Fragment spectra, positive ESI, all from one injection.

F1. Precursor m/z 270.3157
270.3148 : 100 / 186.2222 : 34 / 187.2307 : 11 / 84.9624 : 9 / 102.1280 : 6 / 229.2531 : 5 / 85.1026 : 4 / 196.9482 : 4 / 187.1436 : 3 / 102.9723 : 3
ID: Ion formula C18H40N+; adduct and structure open. Likely class: Organonitrogen compounds. (p = 0.98). Retention 5.2 min.

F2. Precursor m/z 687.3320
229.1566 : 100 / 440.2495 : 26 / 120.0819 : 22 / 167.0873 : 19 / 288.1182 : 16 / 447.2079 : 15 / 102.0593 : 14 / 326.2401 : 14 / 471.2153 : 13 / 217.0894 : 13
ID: Fragment formulas: 229.1566 C9H18FN6+, 120.0819 C5H11FNO+. Best formula C35H40F2N10O3 as [M+H]+; not identified further. Retention 2.9 min.

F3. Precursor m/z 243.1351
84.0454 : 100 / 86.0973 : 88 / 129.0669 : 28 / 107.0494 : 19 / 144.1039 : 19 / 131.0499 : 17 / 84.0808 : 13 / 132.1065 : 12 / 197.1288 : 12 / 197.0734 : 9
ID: Fragments: 131.0499 C9H7O+, 107.0494 C7H7O+, 86.0973 C5H12N+, 84.0454 C4H6NO+. Ion formula C11H19N2O4+; adduct and structure open. (p = 1.00). Retention 2.5 min.

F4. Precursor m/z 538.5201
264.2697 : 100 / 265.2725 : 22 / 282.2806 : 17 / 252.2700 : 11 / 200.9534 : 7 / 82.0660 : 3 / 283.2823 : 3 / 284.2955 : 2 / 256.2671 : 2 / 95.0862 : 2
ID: Fragments: 282.2806 C18H36NO+, 264.2697 C18H34N+, 252.2700 C17H34N+. Cer 18:1;O2/16:0, C34H67NO3, [M+H]+; ceramide by its class-specific fragments. Retention 6.9 min.

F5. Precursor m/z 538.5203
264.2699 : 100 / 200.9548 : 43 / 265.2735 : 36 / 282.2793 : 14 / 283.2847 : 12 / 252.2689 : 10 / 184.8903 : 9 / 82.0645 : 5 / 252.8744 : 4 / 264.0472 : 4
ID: Fragments are those of a ceramide. Mass fits Cer 18:1;O2/16:0, C34H67NO3, as [M+H]+. Double-bond positions are not determined. Retention 6.8 min.

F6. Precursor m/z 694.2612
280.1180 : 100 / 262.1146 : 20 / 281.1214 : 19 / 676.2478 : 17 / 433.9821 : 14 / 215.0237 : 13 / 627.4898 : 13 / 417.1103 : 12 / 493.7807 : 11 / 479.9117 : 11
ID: Level 4: C33H38F3N3O10 | [M+H]+. Retention 1.4 min.

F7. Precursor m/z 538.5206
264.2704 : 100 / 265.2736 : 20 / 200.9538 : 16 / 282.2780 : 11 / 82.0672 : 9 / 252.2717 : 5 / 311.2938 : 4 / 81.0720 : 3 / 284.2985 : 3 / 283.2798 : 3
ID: Head-group and chain ions give ceramide: Cer 18:1;O2/16:0, C34H67NO3, [M+H]+. Double-bond positions are not determined. Retention 6.8 min.

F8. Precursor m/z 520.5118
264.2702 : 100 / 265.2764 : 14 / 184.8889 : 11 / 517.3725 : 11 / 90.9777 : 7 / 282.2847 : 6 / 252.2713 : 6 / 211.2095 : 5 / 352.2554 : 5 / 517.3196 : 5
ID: Lipid: Cer 18:1;O2/16:0 (C34H67NO3, [M+H-H2O]+). Retention 6.8 min.

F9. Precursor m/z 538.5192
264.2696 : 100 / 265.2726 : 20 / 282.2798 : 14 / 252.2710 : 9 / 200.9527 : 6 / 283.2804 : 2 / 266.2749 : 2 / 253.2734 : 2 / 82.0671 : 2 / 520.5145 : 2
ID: Peaks explained: 282.2798 C18H36NO+, 264.2696 C18H34N+. Fragments are those of a ceramide. Mass fits Cer 18:1;O2/16:0, C34H67NO3, as [M+H]+. Double-bond positions are not determined. Retention 6.8 min.

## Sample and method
Sample origin: Cutibacterium acnes
MS platform: maXis
Sample: extract: methanol; material: bacterial culture; method: polar C18 reverse phase, positive ESI, maXis Q-ToF; time: 72 h anaerobic incubation; strain: Propionibacterium acnes HL001PA1; medium: fecal culture medium with bile salts
Study: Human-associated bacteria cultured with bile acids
